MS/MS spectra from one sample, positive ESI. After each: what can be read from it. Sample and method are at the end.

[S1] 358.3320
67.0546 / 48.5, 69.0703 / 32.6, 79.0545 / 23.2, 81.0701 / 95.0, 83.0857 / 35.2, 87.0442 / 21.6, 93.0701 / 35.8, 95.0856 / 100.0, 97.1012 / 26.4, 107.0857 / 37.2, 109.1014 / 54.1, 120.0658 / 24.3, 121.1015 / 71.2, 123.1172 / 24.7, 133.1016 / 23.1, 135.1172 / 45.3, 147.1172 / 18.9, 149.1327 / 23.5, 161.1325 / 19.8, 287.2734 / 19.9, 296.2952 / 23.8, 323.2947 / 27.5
Ion formula C21H44NO3+; adduct and structure open. Estimated probability 0.92.
Peak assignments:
- 67.0546 C5H7+
- 69.0703 C5H9+
- 79.0545 C6H7+
- 81.0701 C6H9+
- 83.0857 C6H11+
- 87.0442 C4H7O2+
- 93.0701 C7H9+
- 95.0856 C7H11+
- 97.1012 C7H13+
- 107.0857 C8H11+
- 109.1014 C8H13+
- 121.1015 C9H13+
- 123.1172 C9H15+
- 133.1016 C10H13+
- 135.1172 C10H15+
- 147.1172 C11H15+
- 149.1327 C11H17+
- 161.1325 C12H17+
- 287.2734 C21H35+
- 296.2952 C19H38NO+
- 323.2947 C21H39O2+

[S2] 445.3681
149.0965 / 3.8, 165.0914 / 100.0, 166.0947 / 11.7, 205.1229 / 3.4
Ion formula C29H49O3+; adduct and structure open. Estimated probability 0.99.
Peak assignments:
- 165.0914 C10H13O2+

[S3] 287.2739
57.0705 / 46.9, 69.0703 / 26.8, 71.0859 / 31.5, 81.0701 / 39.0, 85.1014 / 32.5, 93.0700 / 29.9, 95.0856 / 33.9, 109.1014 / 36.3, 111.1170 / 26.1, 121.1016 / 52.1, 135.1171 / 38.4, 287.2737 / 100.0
Tentative composition C21H35+. Estimated probability 0.85. May be an in-source fragment of S1.
Peak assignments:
- 57.0705 C4H9+
- 69.0703 C5H9+
- 71.0859 C5H11+
- 81.0701 C6H9+
- 85.1014 C6H13+
- 93.0700 C7H9+
- 95.0856 C7H11+
- 109.1014 C8H13+
- 111.1170 C8H15+
- 121.1016 C9H13+
- 135.1171 C10H15+
- 287.2737 precursor

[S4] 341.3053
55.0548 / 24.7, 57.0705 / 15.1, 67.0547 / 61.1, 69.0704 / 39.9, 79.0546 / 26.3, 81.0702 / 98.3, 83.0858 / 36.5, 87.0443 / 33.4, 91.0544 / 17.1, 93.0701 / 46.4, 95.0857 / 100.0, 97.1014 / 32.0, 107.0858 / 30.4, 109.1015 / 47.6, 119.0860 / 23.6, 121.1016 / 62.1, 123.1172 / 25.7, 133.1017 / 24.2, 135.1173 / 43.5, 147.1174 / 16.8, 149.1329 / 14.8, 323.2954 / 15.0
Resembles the [M+H]+ spectrum of FA 22:1 (m/z 339.3258); the precursor differs by +O -CH2. So [M+H]+ of C21H40O3. The scaffold is a hypothesis.
Peak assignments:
- 55.0548 C4H7+
- 57.0705 C4H9+
- 67.0547 C5H7+
- 69.0704 C5H9+
- 79.0546 C6H7+
- 81.0702 C6H9+
- 83.0858 C6H11+
- 87.0443 C4H7O2+
- 93.0701 C7H9+
- 95.0857 C7H11+
- 97.1014 C7H13+
- 107.0858 C8H11+
- 109.1015 C8H13+
- 121.1016 C9H13+
- 123.1172 C9H15+
- 135.1173 C10H15+
- 149.1329 C11H17+
- 323.2954 C21H39O2+

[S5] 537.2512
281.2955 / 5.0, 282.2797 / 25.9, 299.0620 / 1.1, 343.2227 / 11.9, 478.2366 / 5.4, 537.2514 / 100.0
No annotation.

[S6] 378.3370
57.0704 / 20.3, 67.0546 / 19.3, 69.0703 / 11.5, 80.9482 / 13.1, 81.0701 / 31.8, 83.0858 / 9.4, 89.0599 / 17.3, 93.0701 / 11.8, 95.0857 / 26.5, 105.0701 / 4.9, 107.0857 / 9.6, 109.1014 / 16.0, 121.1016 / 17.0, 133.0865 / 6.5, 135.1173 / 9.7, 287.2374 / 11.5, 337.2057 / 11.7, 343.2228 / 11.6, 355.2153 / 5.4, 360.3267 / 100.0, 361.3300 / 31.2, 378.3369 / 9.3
Ion formula C24H44NO2+; adduct and structure open. Estimated probability 1.00.
Peak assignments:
- 57.0704 C4H9+
- 67.0546 C5H7+
- 69.0703 C5H9+
- 81.0701 C6H9+
- 83.0858 C6H11+
- 93.0701 C7H9+
- 95.0857 C7H11+
- 105.0701 C8H9+
- 107.0857 C8H11+
- 109.1014 C8H13+
- 121.1016 C9H13+
- 135.1173 C10H15+
- 360.3267 C24H42NO+
- 378.3369 precursor

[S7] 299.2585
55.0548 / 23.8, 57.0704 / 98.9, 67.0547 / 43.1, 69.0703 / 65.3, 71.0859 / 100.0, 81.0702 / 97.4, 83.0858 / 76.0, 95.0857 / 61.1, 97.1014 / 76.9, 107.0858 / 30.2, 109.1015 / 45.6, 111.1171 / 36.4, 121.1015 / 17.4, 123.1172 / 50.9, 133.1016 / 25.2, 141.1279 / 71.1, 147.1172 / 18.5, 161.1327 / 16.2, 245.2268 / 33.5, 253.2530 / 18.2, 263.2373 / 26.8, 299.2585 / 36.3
Ion formula C18H35O3+; adduct and structure open. Class: Fatty Acyls. Estimated probability 1.00.
Peak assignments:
- 55.0548 C4H7+
- 57.0704 C4H9+
- 67.0547 C5H7+
- 69.0703 C5H9+
- 71.0859 C5H11+
- 81.0702 C6H9+
- 83.0858 C6H11+
- 95.0857 C7H11+
- 97.1014 C7H13+
- 107.0858 C8H11+
- 109.1015 C8H13+
- 111.1171 C8H15+
- 121.1015 C9H13+
- 123.1172 C9H15+
- 133.1016 C10H13+
- 141.1279 C9H17O+
- 147.1172 C11H15+
- 161.1327 C12H17+
- 245.2268 C18H29+
- 253.2530 C17H33O+
- 263.2373 C18H31O+
- 299.2585 precursor

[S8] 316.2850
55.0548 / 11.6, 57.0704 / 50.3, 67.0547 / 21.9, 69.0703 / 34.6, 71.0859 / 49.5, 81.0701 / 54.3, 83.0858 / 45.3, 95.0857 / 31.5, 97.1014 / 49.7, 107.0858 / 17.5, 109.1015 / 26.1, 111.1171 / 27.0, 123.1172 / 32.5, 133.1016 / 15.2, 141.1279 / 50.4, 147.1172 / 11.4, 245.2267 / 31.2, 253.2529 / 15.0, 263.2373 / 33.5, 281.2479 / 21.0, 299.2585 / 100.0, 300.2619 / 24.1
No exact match. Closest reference: Neodihydroprotolichesterinic acid, CC1C(=O)OC(CCCCCCCCCC(C)(C)C)C1C(=O)O ([M+NH4]+ 344.2795), shifted by -27.9949 (-CO). Likely C18H34O3, observed as [M+NH4]+. Treat the relationship as a lead only.
Peak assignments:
- 55.0548 C4H7+
- 57.0704 C4H9+
- 67.0547 C5H7+
- 69.0703 C5H9+
- 71.0859 C5H11+
- 81.0701 C6H9+
- 83.0858 C6H11+
- 95.0857 C7H11+
- 97.1014 C7H13+
- 107.0858 C8H11+
- 109.1015 C8H13+
- 111.1171 C8H15+
- 123.1172 C9H15+
- 133.1016 C10H13+
- 147.1172 C11H15+
- 245.2267 C18H29+
- 253.2529 C17H33O+
- 263.2373 C18H31O+
- 281.2479 C18H33O2+
- 299.2585 C18H35O3+

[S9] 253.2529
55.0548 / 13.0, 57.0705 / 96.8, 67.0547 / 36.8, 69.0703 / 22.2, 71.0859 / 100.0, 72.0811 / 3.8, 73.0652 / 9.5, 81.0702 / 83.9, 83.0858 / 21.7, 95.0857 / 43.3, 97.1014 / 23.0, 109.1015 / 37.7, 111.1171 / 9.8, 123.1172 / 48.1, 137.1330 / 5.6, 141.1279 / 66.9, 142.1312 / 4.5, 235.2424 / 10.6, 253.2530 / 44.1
Ion formula C17H33O+; adduct and structure open. Estimated probability 1.00. Possibly an in-source product of S7.
Peak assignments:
- 55.0548 C4H7+
- 57.0705 C4H9+
- 67.0547 C5H7+
- 69.0703 C5H9+
- 71.0859 C5H11+
- 73.0652 C4H9O+
- 81.0702 C6H9+
- 83.0858 C6H11+
- 95.0857 C7H11+
- 97.1014 C7H13+
- 109.1015 C8H13+
- 111.1171 C8H15+
- 123.1172 C9H15+
- 137.1330 C10H17+
- 141.1279 C9H17O+
- 235.2424 C17H31+
- 253.2530 precursor

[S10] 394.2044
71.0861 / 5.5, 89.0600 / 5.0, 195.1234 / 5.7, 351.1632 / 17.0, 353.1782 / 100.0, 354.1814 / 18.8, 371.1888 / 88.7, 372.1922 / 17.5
Unassigned.

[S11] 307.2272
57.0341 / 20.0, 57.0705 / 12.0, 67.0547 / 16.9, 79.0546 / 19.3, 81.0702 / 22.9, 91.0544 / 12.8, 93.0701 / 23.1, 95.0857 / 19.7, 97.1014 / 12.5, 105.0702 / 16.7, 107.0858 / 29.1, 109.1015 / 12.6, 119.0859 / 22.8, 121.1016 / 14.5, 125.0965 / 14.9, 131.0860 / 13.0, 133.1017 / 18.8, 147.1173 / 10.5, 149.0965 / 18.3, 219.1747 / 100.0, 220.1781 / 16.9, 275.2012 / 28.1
Ion formula C19H31O3+; adduct and structure open. Estimated probability 1.00.
Peak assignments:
- 57.0341 C3H5O+
- 57.0705 C4H9+
- 67.0547 C5H7+
- 79.0546 C6H7+
- 81.0702 C6H9+
- 91.0544 C7H7+
- 93.0701 C7H9+
- 95.0857 C7H11+
- 97.1014 C7H13+
- 105.0702 C8H9+
- 107.0858 C8H11+
- 109.1015 C8H13+
- 119.0859 C9H11+
- 121.1016 C9H13+
- 125.0965 C8H13O+
- 131.0860 C10H11+
- 133.1017 C10H13+
- 147.1173 C11H15+
- 149.0965 C10H13O+
- 219.1747 C15H23O+
- 275.2012 C18H27O2+

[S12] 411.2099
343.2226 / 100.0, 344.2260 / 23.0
Unassigned.

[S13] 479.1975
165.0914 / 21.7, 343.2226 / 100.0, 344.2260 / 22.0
No annotation.

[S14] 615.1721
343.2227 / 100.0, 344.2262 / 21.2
Not annotated.

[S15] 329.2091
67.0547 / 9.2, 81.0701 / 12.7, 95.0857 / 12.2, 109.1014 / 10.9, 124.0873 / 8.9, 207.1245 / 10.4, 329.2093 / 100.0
Ion formula C19H30NaO3+; adduct and structure open. Another ion of the same compound would help confirm this. Estimated probability 0.98.
Peak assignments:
- 67.0547 C5H7+
- 81.0701 C6H9+
- 95.0857 C7H11+
- 109.1014 C8H13+
- 329.2093 precursor

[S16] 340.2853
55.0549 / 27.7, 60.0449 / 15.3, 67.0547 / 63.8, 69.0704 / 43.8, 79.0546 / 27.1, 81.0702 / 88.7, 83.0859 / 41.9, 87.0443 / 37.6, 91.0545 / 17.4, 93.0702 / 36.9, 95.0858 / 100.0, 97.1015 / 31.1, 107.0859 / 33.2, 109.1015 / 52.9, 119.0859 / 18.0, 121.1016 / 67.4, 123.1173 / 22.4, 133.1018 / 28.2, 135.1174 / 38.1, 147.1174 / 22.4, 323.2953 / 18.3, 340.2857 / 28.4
Ion formula C20H38NO3+; adduct and structure open. Estimated probability 1.00.
Peak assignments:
- 55.0549 C4H7+
- 60.0449 C2H6NO+
- 67.0547 C5H7+
- 69.0704 C5H9+
- 79.0546 C6H7+
- 81.0702 C6H9+
- 83.0859 C6H11+
- 87.0443 C4H7O2+
- 91.0545 C7H7+
- 93.0702 C7H9+
- 95.0858 C7H11+
- 97.1015 C7H13+
- 107.0859 C8H11+
- 109.1015 C8H13+
- 119.0859 C9H11+
- 121.1016 C9H13+
- 123.1173 C9H15+
- 133.1018 C10H13+
- 135.1174 C10H15+
- 147.1174 C11H15+
- 340.2857 precursor

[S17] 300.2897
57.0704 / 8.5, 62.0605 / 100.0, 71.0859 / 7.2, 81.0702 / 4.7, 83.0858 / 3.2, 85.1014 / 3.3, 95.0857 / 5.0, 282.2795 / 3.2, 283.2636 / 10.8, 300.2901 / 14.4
[M+H]+, C18H37NO2, CCCCCCCCCCCCCCCC(=O)NCCO, Palmitoylethanolamide [level 2] Chain, branch and double-bond positions are not determined. Compound class: Carboximidic acids and derivatives.
Peak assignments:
- 57.0704 C4H9+
- 62.0605 C2H8NO+
- 71.0859 C5H11+
- 81.0702 C6H9+
- 83.0858 C6H11+
- 85.1014 C6H13+
- 95.0857 C7H11+
- 282.2795 C18H36NO+
- 283.2636 C18H35O2+
- 300.2901 precursor

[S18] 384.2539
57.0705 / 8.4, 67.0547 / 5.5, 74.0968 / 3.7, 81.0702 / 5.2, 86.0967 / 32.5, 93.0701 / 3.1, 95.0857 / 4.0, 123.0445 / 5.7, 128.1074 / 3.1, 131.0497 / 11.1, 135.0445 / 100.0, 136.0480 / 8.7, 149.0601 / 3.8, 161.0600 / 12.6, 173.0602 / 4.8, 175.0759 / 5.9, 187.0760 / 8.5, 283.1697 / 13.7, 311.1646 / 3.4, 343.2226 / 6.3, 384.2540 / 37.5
guineensine, C24H33NO3, [M+H]+, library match (level 2). SMILES CC(C)CNC(=O)C=CC=CCCCCCCC=Cc1ccc2c(c1)OCO2 Chain, branch and double-bond positions are not determined. (Benzodioxoles).
Peak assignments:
- 57.0705 C4H9+
- 67.0547 C5H7+
- 74.0968 C4H12N+
- 81.0702 C6H9+
- 86.0967 C5H12N+
- 95.0857 C7H11+
- 123.0445 C7H7O2+
- 128.1074 C7H14NO+
- 131.0497 C9H7O+
- 135.0445 C8H7O2+
- 149.0601 C9H9O2+
- 161.0600 C10H9O2+
- 173.0602 C11H9O2+
- 175.0759 C11H11O2+
- 187.0760 C12H11O2+
- 283.1697 C19H23O2+
- 311.1646 C20H23O3+
- 384.2540 precursor

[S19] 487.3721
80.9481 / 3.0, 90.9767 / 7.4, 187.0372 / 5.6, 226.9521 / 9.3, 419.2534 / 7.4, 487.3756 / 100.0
Unknown.

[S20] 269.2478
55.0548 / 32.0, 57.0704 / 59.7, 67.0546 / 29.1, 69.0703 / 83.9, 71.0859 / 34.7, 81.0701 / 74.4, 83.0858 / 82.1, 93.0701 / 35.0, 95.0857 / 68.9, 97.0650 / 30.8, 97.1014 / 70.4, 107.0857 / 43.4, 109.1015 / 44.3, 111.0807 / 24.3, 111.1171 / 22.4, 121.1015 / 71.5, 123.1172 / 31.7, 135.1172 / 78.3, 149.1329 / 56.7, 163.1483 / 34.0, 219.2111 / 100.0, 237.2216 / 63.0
Ion formula C17H33O2+; adduct and structure open. Class: Fatty Acyls. Estimated probability 1.00.
Chance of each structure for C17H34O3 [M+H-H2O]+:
- methyl 7-hydroxyhexadecanoate, CCCCCCCCCC(O)CCCCCC(=O)OC (0.07)
- methyl 10-hydroxyhexadecanoate, CCCCCCC(O)CCCCCCCCC(=O)OC (0.07)
- methyl 8-hydroxyhexadecanoate, CCCCCCCCC(O)CCCCCCC(=O)OC (0.06)
- methyl 6-hydroxyhexadecanoate, CCCCCCCCCCC(O)CCCCC(=O)OC (0.05)
- methyl 9-hydroxyhexadecanoate, CCCCCCCC(O)CCCCCCCC(=O)OC (0.03)
- none of these (0.72)
Peak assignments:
- 55.0548 C4H7+
- 57.0704 C4H9+
- 67.0546 C5H7+
- 69.0703 C5H9+
- 71.0859 C5H11+
- 81.0701 C6H9+
- 83.0858 C6H11+
- 93.0701 C7H9+
- 95.0857 C7H11+
- 97.0650 C6H9O+
- 97.1014 C7H13+
- 107.0857 C8H11+
- 109.1015 C8H13+
- 111.0807 C7H11O+
- 111.1171 C8H15+
- 121.1015 C9H13+
- 123.1172 C9H15+
- 135.1172 C10H15+
- 219.2111 C16H27+
- 237.2216 C16H29O+

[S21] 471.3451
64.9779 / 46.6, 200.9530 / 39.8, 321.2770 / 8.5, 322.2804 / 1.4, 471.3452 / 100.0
Unknown.

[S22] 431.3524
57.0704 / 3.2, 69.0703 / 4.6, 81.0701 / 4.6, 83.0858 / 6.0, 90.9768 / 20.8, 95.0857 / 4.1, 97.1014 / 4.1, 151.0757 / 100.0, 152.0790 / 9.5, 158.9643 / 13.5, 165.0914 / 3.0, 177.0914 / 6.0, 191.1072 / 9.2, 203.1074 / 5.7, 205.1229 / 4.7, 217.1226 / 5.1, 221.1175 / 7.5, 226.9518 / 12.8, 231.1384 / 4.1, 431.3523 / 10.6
Ion formula C28H47O3+; adduct and structure open. Class: Prenol lipids. Estimated probability 0.97.
Peak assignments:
- 69.0703 C5H9+
- 81.0701 C6H9+
- 83.0858 C6H11+
- 95.0857 C7H11+
- 97.1014 C7H13+
- 151.0757 C9H11O2+
- 177.0914 C11H13O2+
- 191.1072 C12H15O2+
- 203.1074 C13H15O2+
- 205.1229 C13H17O2+
- 217.1226 C14H17O2+
- 221.1175 C13H17O3+
- 231.1384 C15H19O2+
- 431.3523 precursor

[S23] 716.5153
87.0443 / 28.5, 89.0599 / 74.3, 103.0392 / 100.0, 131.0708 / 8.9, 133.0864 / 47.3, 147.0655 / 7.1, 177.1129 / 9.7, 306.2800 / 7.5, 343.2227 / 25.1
Ion C35H74NO13+, likely [M+NH4]+ of C35H70O13; structure open. Class: Carboxylic acids and derivatives. Estimated probability 0.98.
Chance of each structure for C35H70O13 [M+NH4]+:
- CCCCCCCCCCCCCOCCOCCOCCOCCOCCOCCOCCOCCOCCOCCOCC(=O)O (0.18)
- CCCCCCCCCCCCCOC(=O)COCCOCCOCCOCCOCCOCCOCCOCCOCCOCCO (in silico) (0.03)
- none of these (0.79)
Peak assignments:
- 87.0443 C4H7O2+
- 89.0599 C4H9O2+
- 103.0392 C4H7O3+
- 131.0708 C6H11O3+
- 133.0864 C6H13O3+
- 147.0655 C6H11O4+
- 177.1129 C8H17O4+
- 306.2800 C20H36NO+

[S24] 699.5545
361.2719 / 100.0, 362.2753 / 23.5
Ion formula C42H76NaO6+; adduct and structure open. Estimated probability 0.99.
Peak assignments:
- 361.2719 C21H38NaO3+

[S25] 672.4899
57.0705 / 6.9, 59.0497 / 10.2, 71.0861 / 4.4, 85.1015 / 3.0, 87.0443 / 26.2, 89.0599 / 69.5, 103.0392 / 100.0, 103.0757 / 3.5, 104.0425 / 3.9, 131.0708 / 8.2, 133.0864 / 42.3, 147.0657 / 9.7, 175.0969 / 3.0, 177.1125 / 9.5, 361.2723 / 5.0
Ion C33H70NO12+, likely [M+NH4]+ of C33H66O12; structure open. Class: Carboxylic acids and derivatives. Estimated probability 0.99.
Peak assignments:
- 57.0705 C4H9+
- 59.0497 C3H7O+
- 71.0861 C5H11+
- 87.0443 C4H7O2+
- 89.0599 C4H9O2+
- 103.0392 C4H7O3+
- 131.0708 C6H11O3+
- 133.0864 C6H13O3+
- 147.0657 C6H11O4+
- 177.1125 C8H17O4+
